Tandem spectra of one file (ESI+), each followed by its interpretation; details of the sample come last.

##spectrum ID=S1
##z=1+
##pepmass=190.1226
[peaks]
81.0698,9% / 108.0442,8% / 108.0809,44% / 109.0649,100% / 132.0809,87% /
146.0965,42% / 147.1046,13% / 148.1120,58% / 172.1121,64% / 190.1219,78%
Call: Likely formula C12H15NO ([M+H]+, ion C12H16NO+). Estimated probability 0.86. RT = 4.1 min.
Assigned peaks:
81.0698 C6H9+ loss of C6H7NO
108.0442 C6H6NO+ loss of C6H10
108.0809 C7H10N+ loss of C5H6O
109.0649 C7H9O+ loss of C5H7N
132.0809 C9H10N+ loss of C3H6O
146.0965 C10H12N+ loss of C2H4O
147.1046 C10H13N+•
148.1120 C10H14N+ loss of C2H2O
172.1121 C12H14N+ loss of H2O
190.1219 precursor

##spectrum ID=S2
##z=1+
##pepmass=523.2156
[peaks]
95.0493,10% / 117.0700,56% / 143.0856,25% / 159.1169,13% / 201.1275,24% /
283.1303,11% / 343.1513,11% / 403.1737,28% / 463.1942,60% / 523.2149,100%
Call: Likely formula C24H36O11 ([M+Na]+, ion C24H36NaO11+). Estimated probability 0.97. RT = 4.1 min.
Assigned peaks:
95.0493 C6H7O+
117.0700 C9H9+
143.0856 C11H11+
159.1169 C12H15+
201.1275 C14H17O+
283.1303 C16H20NaO3+
343.1513 C18H24NaO5+ loss of C6H12O6
403.1737 C20H28NaO7+ loss of C4H8O4
463.1942 C22H32NaO9+ loss of C2H4O2
523.2149 precursor

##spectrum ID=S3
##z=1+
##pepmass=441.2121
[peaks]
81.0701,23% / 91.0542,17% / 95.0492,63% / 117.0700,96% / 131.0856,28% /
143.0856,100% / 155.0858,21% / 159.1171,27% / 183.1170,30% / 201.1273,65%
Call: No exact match. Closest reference: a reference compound, C=CC1(C)CC(OC(=O)C(=C)C(O)CO)C(C(=C)C(=O)OC)C(O)C1C(=C)CO ([M+H]+ 411.2013), shifted by +30.0106 (+CH2O). Likely C22H32O9, observed as [M+H]+. The formula is firmer than the structure. RT = 4.1 min.
Assigned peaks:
81.0701 C6H9+
91.0542 C7H7+
95.0492 C6H7O+
117.0700 C9H9+
131.0856 C10H11+
143.0856 C11H11+
155.0858 C12H11+
159.1171 C12H15+
183.1170 C14H15+
201.1273 C14H17O+

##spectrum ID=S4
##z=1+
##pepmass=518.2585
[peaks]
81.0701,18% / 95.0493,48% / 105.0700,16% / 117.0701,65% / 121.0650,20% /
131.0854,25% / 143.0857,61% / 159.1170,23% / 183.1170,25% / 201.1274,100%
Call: Likely formula C24H36O11 ([M+NH4]+, ion C24H40NO11+). Estimated probability 0.95. RT = 4.1 min.
Assigned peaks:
81.0701 C6H9+
95.0493 C6H7O+
105.0700 C8H9+
117.0701 C9H9+
121.0650 C8H9O+
131.0854 C10H11+
143.0857 C11H11+
159.1170 C12H15+
183.1170 C14H15+
201.1274 C14H17O+

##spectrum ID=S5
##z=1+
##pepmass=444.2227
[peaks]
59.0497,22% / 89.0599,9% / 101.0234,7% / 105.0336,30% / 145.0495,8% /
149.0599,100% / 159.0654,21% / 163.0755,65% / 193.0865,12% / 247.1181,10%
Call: Likely formula C21H30O9 ([M+NH4]+, ion C21H34NO9+). Likely class: Benzene and substituted derivatives. Estimated probability 0.98. RT = 4.1 min.
Assigned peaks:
59.0497 C3H7O+
89.0599 C4H9O2+
101.0234 C4H5O3+
105.0336 C7H5O+
145.0495 C6H9O4+
149.0599 C9H9O2+
159.0654 C7H11O4+
163.0755 C10H11O2+
193.0865 C11H13O3+
247.1181 C11H19O6+ loss of C10H15NO3

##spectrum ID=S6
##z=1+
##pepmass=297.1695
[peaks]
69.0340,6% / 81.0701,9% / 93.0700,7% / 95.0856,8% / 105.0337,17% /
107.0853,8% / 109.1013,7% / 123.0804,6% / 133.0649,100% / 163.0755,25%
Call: Composition C16H25O5+; not identified further. Estimated probability 0.92. RT = 4.1 min.
Assigned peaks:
69.0340 C4H5O+
81.0701 C6H9+
93.0700 C7H9+
95.0856 C7H11+
105.0337 C7H5O+ loss of C9H20O4
107.0853 C8H11+ loss of C8H14O5
109.1013 C8H13+ loss of C8H12O5
123.0804 C8H11O+ loss of C8H14O4
133.0649 C9H9O+ loss of C7H16O4
163.0755 C10H11O2+ loss of C6H14O3

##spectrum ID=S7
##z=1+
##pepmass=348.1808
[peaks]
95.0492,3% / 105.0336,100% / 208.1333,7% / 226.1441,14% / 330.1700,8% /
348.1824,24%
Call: Composition C19H26NO5+; not identified further. Likely class: Benzene and substituted derivatives. Estimated probability 1.00. RT = 4.2 min.
Assigned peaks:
105.0336 C7H5O+
208.1333 C12H18NO2+ loss of C7H8O3
226.1441 C12H20NO3+ loss of C7H6O2
330.1700 C19H24NO4+ loss of H2O
348.1824 precursor

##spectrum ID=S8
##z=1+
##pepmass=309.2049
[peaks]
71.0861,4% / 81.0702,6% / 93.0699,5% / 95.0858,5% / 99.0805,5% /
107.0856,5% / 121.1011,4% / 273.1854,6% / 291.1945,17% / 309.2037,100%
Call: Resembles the [M+H-2H2O]+ spectrum of FA 18:2;O3 (m/z 293.2111); the precursor differs by +O. That gives C18H29O4+. The formula is firmer than the structure. RT = 4.2 min.
Assigned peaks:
81.0702 C6H9+
93.0699 C7H9+
95.0858 C7H11+
99.0805 C6H11O+
107.0856 C8H11+
121.1011 C9H13+ loss of C9H16O4
273.1854 C18H25O2+ loss of 2 H2O
291.1945 C18H27O3+ loss of H2O
309.2037 precursor

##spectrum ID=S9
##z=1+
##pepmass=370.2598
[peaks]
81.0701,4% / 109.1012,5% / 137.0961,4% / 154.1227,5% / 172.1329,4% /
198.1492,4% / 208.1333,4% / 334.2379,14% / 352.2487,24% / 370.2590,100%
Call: Composition C20H36NO5+; not identified further. Estimated probability 0.99. RT = 4.2 min.
Assigned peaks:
81.0701 C6H9+
109.1012 C8H13+
137.0961 C9H13O+
154.1227 C9H16NO+
172.1329 C9H18NO2+ loss of C11H18O3
198.1492 C11H20NO2+ loss of C9H16O3
208.1333 C12H18NO2+ loss of C8H18O3
334.2379 C20H32NO3+ loss of 2 H2O
352.2487 C20H34NO4+ loss of H2O
370.2590 precursor

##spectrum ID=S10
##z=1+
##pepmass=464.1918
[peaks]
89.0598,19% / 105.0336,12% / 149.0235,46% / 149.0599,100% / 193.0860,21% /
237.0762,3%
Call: Likely formula C23H26O9 ([M+NH4]+, ion C23H30NO9+). Likely class: Benzene and substituted derivatives. Estimated probability 0.99. RT = 4.2 min.
Assigned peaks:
89.0598 C4H9O2+
105.0336 C7H5O+
149.0235 C8H5O3+
149.0599 C9H9O2+
193.0860 C11H13O3+
Possible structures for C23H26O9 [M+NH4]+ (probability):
O=C(OCCOCCOC(=O)c1ccccc1C(=O)OCCOCCO)c1ccccc1 (in silico), p=23%
none of these, p=77%

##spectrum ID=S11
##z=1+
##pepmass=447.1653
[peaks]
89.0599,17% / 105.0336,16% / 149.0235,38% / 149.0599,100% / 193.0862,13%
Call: Tentative composition C23H27O9+. Likely class: Benzene and substituted derivatives. Estimated probability 0.90. RT = 4.2 min.
Assigned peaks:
89.0599 C4H9O2+
105.0336 C7H5O+
149.0235 C8H5O3+
149.0599 C9H9O2+
193.0862 C11H13O3+

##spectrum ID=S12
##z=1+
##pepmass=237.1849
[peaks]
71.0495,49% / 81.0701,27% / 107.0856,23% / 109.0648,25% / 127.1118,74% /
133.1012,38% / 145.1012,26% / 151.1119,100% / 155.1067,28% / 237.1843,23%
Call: Composition C15H25O2+; not identified further. Estimated probability 1.00. RT = 4.2 min.
Assigned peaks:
71.0495 C4H7O+ loss of C11H18O
81.0701 C6H9+ loss of C9H16O2
107.0856 C8H11+ loss of C7H14O2
109.0648 C7H9O+ loss of C8H16O
127.1118 C8H15O+ loss of C7H10O
133.1012 C10H13+ loss of C5H12O2
151.1119 C10H15O+ loss of C5H10O
155.1067 C9H15O2+ loss of C6H10
237.1843 precursor

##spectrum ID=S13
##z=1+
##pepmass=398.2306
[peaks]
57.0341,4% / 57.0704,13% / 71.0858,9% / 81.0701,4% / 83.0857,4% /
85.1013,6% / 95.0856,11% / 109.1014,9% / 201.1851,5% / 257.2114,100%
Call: lysophosphatidylethanolamine; LPE 12:0; C17H36NO7P; [M+H]+. RT = 4.2 min.
Assigned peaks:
57.0341 C3H5O+
57.0704 C4H9+
71.0858 C5H11+
81.0701 C6H9+
83.0857 C6H11+
85.1013 C6H13+
95.0856 C7H11+
109.1014 C8H13+
201.1851 C12H25O2+ loss of C5H12NO5P
257.2114 C15H29O3+ loss of C2H8NO4P

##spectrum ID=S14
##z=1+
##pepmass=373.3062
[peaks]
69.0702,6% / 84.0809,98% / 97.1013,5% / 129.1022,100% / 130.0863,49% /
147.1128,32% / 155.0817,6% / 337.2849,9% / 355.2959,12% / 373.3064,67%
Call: Likely formula C20H40N2O4 ([M+H]+, ion C20H41N2O4+). Likely class: Carboxylic acids and derivatives. Estimated probability 1.00. RT = 4.3 min.
Assigned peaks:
69.0702 C5H9+
84.0809 C5H10N+
97.1013 C7H13+
129.1022 C6H13N2O+
130.0863 C6H12NO2+
147.1128 C6H15N2O2+
155.0817 C7H11N2O2+
337.2849 C20H37N2O2+ loss of 2 H2O
355.2959 C20H39N2O3+ loss of H2O
373.3064 precursor
Possible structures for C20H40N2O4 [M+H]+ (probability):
3-hydroxytetradecanoyl lysine, CCCCCCCCCCCC(O)CC(=O)NC(CCCCN)C(=O)O (in silico), p=12%
none of these, p=88%

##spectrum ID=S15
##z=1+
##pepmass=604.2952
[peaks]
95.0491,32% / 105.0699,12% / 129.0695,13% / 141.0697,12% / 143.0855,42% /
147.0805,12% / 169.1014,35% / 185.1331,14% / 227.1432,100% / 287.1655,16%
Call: Likely formula C28H42O13 ([M+NH4]+, ion C28H46NO13+). Estimated probability 0.99. RT = 4.3 min.
Assigned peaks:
95.0491 C6H7O+
105.0699 C8H9+
129.0695 C10H9+
141.0697 C11H9+
143.0855 C11H11+
147.0805 C10H11O+
169.1014 C13H13+
185.1331 C14H17+
227.1432 C16H19O+
287.1655 C18H23O3+

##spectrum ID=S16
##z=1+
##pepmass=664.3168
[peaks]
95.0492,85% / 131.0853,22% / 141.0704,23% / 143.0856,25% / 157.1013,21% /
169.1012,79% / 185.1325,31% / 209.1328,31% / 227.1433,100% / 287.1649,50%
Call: Likely formula C30H46O15 ([M+NH4]+, ion C30H50NO15+). Estimated probability 0.92. RT = 4.3 min.
Assigned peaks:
95.0492 C6H7O+
131.0853 C10H11+
141.0704 C11H9+
143.0856 C11H11+
157.1013 C12H13+
169.1012 C13H13+
185.1325 C14H17+
209.1328 C16H17+
227.1433 C16H19O+
287.1649 C18H23O3+

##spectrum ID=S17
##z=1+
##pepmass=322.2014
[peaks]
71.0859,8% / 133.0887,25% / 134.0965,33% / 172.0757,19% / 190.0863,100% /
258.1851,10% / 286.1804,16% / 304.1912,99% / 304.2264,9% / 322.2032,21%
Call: Likely formula C18H27NO4 ([M+H]+, ion C18H28NO4+). Estimated probability 0.82. RT = 4.3 min.
Assigned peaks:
71.0859 C5H11+
134.0965 C9H12N+ loss of C9H16O4
172.0757 C11H10NO+ loss of C7H18O3
190.0863 C11H12NO2+ loss of C7H16O2
258.1851 C17H24NO+ loss of CH2O2 + H2O
286.1804 C18H24NO2+ loss of 2 H2O
304.1912 C18H26NO3+ loss of H2O
322.2032 precursor

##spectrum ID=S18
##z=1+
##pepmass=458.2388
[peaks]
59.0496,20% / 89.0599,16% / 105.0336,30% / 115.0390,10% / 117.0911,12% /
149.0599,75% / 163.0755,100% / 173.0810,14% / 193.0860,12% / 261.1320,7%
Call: Likely formula C22H32O9 ([M+NH4]+, ion C22H36NO9+). Likely class: Benzene and substituted derivatives. Estimated probability 0.96. RT = 4.4 min.
Assigned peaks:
59.0496 C3H7O+
89.0599 C4H9O2+
105.0336 C7H5O+
115.0390 C5H7O3+
117.0911 C6H13O2+
149.0599 C9H9O2+
163.0755 C10H11O2+
173.0810 C8H13O4+
193.0860 C11H13O3+

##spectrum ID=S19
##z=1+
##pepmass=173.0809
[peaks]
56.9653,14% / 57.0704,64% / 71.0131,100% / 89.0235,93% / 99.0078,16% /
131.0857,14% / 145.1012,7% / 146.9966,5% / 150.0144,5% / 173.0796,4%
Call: Composition C8H13O4+; not identified further. Estimated probability 1.00. RT = 4.4 min.
Assigned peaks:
57.0704 C4H9+ loss of C4H4O4
71.0131 C3H3O2+ loss of C5H10O2
89.0235 C3H5O3+ loss of C5H8O
99.0078 C4H3O3+ loss of C4H10O
173.0796 precursor

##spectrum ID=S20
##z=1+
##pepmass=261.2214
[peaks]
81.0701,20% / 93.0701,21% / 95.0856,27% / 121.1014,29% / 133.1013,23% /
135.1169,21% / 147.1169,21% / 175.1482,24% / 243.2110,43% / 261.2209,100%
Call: Composition C18H29O+; not identified further. Likely class: Fatty Acyls. Estimated probability 1.00. RT = 4.4 min.
Assigned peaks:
81.0701 C6H9+ loss of C12H20O
93.0701 C7H9+ loss of C11H20O
95.0856 C7H11+ loss of C11H18O
121.1014 C9H13+ loss of C9H16O
133.1013 C10H13+ loss of C8H16O
135.1169 C10H15+ loss of C8H14O
147.1169 C11H15+ loss of C7H14O
175.1482 C13H19+ loss of C5H10O
243.2110 C18H27+ loss of H2O
261.2209 precursor

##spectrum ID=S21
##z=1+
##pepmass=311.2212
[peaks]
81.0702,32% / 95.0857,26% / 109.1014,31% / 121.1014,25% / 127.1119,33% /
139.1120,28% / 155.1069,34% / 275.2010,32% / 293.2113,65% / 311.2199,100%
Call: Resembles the [M+H]+ spectrum of FA 18:3;O (m/z 295.2268); the precursor differs by +O. Likely C18H30O4, observed as [M+H]+. Treat the relationship as a lead only. RT = 4.4 min.
Assigned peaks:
81.0702 C6H9+
95.0857 C7H11+
109.1014 C8H13+
121.1014 C9H13+ loss of C9H18O4
139.1120 C9H15O+ loss of C9H16O3
293.2113 C18H29O3+ loss of H2O
311.2199 precursor

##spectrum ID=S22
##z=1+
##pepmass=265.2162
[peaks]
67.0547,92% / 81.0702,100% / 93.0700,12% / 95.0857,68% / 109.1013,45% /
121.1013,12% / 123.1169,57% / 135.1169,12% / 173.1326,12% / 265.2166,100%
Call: Composition C17H29O2+; not identified further. Estimated probability 1.00. RT = 4.5 min.
Assigned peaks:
67.0547 C5H7+ loss of C12H22O2
81.0702 C6H9+ loss of C11H20O2
93.0700 C7H9+ loss of C10H20O2
95.0857 C7H11+ loss of C10H18O2
109.1013 C8H13+ loss of C9H16O2
121.1013 C9H13+ loss of C8H16O2
123.1169 C9H15+ loss of C8H14O2
135.1169 C10H15+ loss of C7H14O2
265.2166 precursor

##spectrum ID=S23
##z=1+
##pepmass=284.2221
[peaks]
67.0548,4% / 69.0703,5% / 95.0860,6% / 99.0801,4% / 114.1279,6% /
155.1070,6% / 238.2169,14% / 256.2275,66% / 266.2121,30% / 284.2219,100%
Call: Composition C16H30NO3+; not identified further. Estimated probability 0.99. RT = 4.6 min.
Assigned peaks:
67.0548 C5H7+
69.0703 C5H9+
95.0860 C7H11+ loss of C9H19NO3
99.0801 C6H11O+ loss of C10H19NO2
114.1279 C7H16N+ loss of C9H14O3
155.1070 C9H15O2+ loss of C7H15NO
238.2169 C15H28NO+ loss of CH2O2
256.2275 C15H30NO2+ loss of CO
266.2121 C16H28NO2+ loss of H2O
284.2219 precursor

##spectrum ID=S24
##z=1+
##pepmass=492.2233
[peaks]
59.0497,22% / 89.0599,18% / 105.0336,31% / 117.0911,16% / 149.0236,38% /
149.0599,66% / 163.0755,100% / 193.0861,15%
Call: Likely formula C25H30O9 ([M+NH4]+, ion C25H34NO9+). Likely class: Benzene and substituted derivatives. Estimated probability 0.99. RT = 4.6 min.
Assigned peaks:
59.0497 C3H7O+
89.0599 C4H9O2+
105.0336 C7H5O+
117.0911 C6H13O2+
149.0236 C8H5O3+
149.0599 C9H9O2+
163.0755 C10H11O2+
193.0861 C11H13O3+

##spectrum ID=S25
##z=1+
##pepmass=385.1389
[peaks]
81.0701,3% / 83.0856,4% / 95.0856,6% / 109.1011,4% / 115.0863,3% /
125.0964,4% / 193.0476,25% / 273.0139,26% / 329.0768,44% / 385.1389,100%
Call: Likely formula C16H27O7P ([M+Na]+, ion C16H27NaO7P+). Likely class: Organic phosphoric acids and derivatives. Estimated probability 0.91. RT = 4.6 min.
Assigned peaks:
81.0701 C6H9+
83.0856 C6H11+
95.0856 C7H11+
109.1011 C8H13+
125.0964 C8H13O+
193.0476 C8H10NaO4+ loss of C8H17O3P
273.0139 C8H11NaO7P+ loss of C8H16
329.0768 C12H19NaO7P+ loss of C4H8
385.1389 precursor
Possible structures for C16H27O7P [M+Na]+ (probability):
CCCCOP(=O)(OCCCC)Oc1cc(OC)c(O)c(OC)c1 (in silico), p=12%
CCCCOP(=O)(OCCCC)Oc1cc(O)c(OC)c(OC)c1 (in silico), p=4%
none of these, p=84%

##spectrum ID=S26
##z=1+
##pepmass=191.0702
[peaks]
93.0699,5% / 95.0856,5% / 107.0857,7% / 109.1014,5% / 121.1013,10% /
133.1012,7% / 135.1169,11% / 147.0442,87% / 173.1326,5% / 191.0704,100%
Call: Composition C11H11O3+; not identified further. Estimated probability 1.00. RT = 4.7 min.
Assigned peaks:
93.0699 C7H9+ loss of C4H2O3
107.0857 C8H11+ loss of C3O3
147.0442 C9H7O2+ loss of C2H4O
191.0704 precursor

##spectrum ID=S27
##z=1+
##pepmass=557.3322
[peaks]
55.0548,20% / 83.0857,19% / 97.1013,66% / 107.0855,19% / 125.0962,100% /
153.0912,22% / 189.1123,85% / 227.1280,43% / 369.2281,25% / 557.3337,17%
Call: Composition C29H49O10+; not identified further. Estimated probability 0.91. RT = 4.7 min.
Assigned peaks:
55.0548 C4H7+
83.0857 C6H11+
97.1013 C7H13+
107.0855 C8H11+
125.0962 C8H13O+
153.0912 C9H13O2+
189.1123 C9H17O4+
227.1280 C12H19O4+
369.2281 C20H33O6+ loss of C9H16O4
557.3337 precursor

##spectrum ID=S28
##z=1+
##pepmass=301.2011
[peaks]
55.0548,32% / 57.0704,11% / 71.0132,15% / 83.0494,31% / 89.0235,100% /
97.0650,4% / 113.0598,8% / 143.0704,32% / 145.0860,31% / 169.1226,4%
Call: Composition C16H29O5+; not identified further. Likely class: Fatty Acyls. Estimated probability 0.95. RT = 4.8 min.
Assigned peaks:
55.0548 C4H7+
57.0704 C4H9+
71.0132 C3H3O2+
83.0494 C5H7O+
89.0235 C3H5O3+
97.0650 C6H9O+
113.0598 C6H9O2+ loss of C10H20O3
143.0704 C7H11O3+ loss of C9H18O2
145.0860 C7H13O3+ loss of C9H16O2
Possible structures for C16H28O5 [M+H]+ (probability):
C=C(C)COC(CC(=O)OCCCC)C(=O)OCCCC (in silico), p=7%
C=CCCOC(CC(=O)OCCCC)C(=O)OCCCC (in silico), p=3%
none of these, p=90%

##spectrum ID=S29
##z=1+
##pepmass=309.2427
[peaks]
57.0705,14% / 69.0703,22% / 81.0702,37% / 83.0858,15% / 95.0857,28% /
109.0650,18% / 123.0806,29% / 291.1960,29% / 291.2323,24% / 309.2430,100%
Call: Composition C19H33O3+; not identified further. Estimated probability 1.00. RT = 4.8 min.
Assigned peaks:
57.0705 C4H9+
69.0703 C5H9+
81.0702 C6H9+
83.0858 C6H11+
95.0857 C7H11+
109.0650 C7H9O+
123.0806 C8H11O+ loss of C11H22O2
291.2323 C19H31O2+ loss of H2O
309.2430 precursor
Possible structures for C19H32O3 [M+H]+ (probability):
7-(5-hexyl-3,4-dimethylfuran-2-yl)heptanoic acid, CCCCCCc1oc(CCCCCCC(=O)O)c(C)c1C, p=23%
8-(3,4-dimethyl-5-pentylfuran-2-yl)octanoic acid, CCCCCc1oc(CCCCCCCC(=O)O)c(C)c1C, p=3%
none of these, p=74%

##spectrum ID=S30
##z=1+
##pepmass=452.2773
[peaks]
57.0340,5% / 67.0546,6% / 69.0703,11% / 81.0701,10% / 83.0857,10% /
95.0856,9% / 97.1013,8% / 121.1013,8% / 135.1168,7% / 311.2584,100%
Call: Fragments are those of a lysophosphatidylethanolamine. Mass fits LPE 16:1, C21H42NO7P, as [M+H]+. RT = 4.8 min.
Assigned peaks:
57.0340 C3H5O+
67.0546 C5H7+
69.0703 C5H9+
81.0701 C6H9+
83.0857 C6H11+
95.0856 C7H11+
97.1013 C7H13+
121.1013 C9H13+
135.1168 C10H15+
311.2584 C19H35O3+ loss of C2H8NO4P

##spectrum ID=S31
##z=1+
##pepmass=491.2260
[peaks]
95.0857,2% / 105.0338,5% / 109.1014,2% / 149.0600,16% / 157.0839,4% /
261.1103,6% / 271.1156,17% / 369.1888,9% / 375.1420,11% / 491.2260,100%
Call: Likely formula C24H36O9 ([M+Na]+, ion C24H36NaO9+). Likely class: Benzene and substituted derivatives. Estimated probability 0.92. RT = 4.8 min.
Assigned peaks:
95.0857 C7H11+
105.0338 C7H5O+
109.1014 C8H13+
149.0600 C9H9O2+
157.0839 C6H14NaO3+
261.1103 C13H18NaO4+
271.1156 C11H20NaO6+
369.1888 C17H30NaO7+ loss of C7H6O2
375.1420 C18H24NaO7+ loss of C6H12O2
491.2260 precursor

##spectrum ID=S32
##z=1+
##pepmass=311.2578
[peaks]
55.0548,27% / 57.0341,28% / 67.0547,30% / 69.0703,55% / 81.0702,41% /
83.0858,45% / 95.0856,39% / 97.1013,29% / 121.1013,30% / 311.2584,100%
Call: Composition C19H35O3+; not identified further. Likely class: Glycerolipids. Possibly formed in the source. Estimated probability 1.00. RT = 4.8 min.
Assigned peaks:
55.0548 C4H7+
57.0341 C3H5O+
67.0547 C5H7+
69.0703 C5H9+
81.0702 C6H9+
83.0858 C6H11+
95.0856 C7H11+
97.1013 C7H13+
121.1013 C9H13+ loss of C10H22O3
311.2584 precursor

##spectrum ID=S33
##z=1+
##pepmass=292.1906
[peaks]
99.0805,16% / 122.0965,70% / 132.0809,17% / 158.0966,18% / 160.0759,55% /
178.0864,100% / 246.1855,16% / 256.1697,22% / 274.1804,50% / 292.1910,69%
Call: Likely formula C17H25NO3 ([M+H]+, ion C17H26NO3+). Estimated probability 0.82. RT = 4.9 min.
Assigned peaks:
99.0805 C6H11O+ loss of C11H15NO2
122.0965 C8H12N+ loss of C9H14O3
132.0809 C9H10N+ loss of C8H16O3
158.0966 C11H12N+ loss of C6H14O3
160.0759 C10H10NO+ loss of C7H16O2
178.0864 C10H12NO2+ loss of C7H14O
246.1855 C16H24NO+ loss of CH2O2
256.1697 C17H22NO+ loss of 2 H2O
274.1804 C17H24NO2+ loss of H2O
292.1910 precursor

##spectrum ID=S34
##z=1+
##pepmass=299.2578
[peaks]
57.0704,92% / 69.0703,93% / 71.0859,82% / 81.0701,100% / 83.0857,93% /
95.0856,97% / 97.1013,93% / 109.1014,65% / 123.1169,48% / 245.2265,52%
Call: Composition C18H35O3+; not identified further. Estimated probability 1.00. RT = 4.9 min.
Assigned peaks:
57.0704 C4H9+
69.0703 C5H9+
71.0859 C5H11+
81.0701 C6H9+
83.0857 C6H11+
95.0856 C7H11+
97.1013 C7H13+
109.1014 C8H13+ loss of C10H22O3
123.1169 C9H15+ loss of C9H20O3
245.2265 C18H29+ loss of 3 H2O

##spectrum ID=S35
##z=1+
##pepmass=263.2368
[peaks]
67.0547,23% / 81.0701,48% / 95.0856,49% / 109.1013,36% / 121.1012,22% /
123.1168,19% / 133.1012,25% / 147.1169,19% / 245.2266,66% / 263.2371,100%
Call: Composition C18H31O+; not identified further. Likely class: Fatty Acyls. Estimated probability 1.00. RT = 4.9 min.
Assigned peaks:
67.0547 C5H7+ loss of C13H24O
81.0701 C6H9+ loss of C12H22O
95.0856 C7H11+ loss of C11H20O
109.1013 C8H13+ loss of C10H18O
121.1012 C9H13+ loss of C9H18O
123.1168 C9H15+ loss of C9H16O
133.1012 C10H13+ loss of C8H18O
147.1169 C11H15+ loss of C7H16O
245.2266 C18H29+ loss of H2O
263.2371 precursor

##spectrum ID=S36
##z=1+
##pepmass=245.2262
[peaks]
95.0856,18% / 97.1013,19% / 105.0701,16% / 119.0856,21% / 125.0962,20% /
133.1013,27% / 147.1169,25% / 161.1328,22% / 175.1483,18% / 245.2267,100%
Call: Composition C18H29+; not identified further. Estimated probability 1.00. RT = 4.9 min.
Assigned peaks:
95.0856 C7H11+ loss of C11H18
97.1013 C7H13+ loss of C11H16
105.0701 C8H9+ loss of C10H20
119.0856 C9H11+ loss of C9H18
133.1013 C10H13+ loss of C8H16
147.1169 C11H15+ loss of C7H14
161.1328 C12H17+ loss of C6H12
175.1483 C13H19+ loss of C5H10
245.2267 precursor

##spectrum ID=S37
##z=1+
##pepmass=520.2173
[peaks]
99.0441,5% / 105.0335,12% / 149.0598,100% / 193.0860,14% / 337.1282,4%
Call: Likely formula C26H30O10 ([M+NH4]+, ion C26H34NO10+). Likely class: Benzene and substituted derivatives. Estimated probability 0.97. RT = 5.0 min.
Assigned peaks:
99.0441 C5H7O2+
105.0335 C7H5O+
149.0598 C9H9O2+
193.0860 C11H13O3+
Possible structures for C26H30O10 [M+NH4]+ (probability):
O=C(CCC(=O)OCCOCCOC(=O)c1ccccc1)OCCOCCOC(=O)c1ccccc1 (in silico), p=23%
none of these, p=77%

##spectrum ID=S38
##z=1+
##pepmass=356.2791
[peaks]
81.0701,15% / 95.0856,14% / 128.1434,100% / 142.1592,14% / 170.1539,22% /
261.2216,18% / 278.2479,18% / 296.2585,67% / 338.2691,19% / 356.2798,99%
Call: Composition C20H38NO4+; not identified further. Estimated probability 0.99. RT = 5.0 min.
Assigned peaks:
81.0701 C6H9+
95.0856 C7H11+
128.1434 C8H18N+
142.1592 C9H20N+
170.1539 C10H20NO+ loss of C10H18O3
261.2216 C18H29O+ loss of C2H9NO3
278.2479 C18H32NO+ loss of C2H6O3
296.2585 C18H34NO2+ loss of C2H4O2
338.2691 C20H36NO3+ loss of H2O
356.2798 precursor

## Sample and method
Sample origin: Homo sapiens
Acquired on: Q Exactive
Clinical group: Staphylococcus aureus device infection
Extract: methanol-water (4:1)
Time: day 24
Material: saliva swab
Treatment: bacteriophage therapy with antibiotics
Method: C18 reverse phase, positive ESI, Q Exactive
Project: Bacteriophage
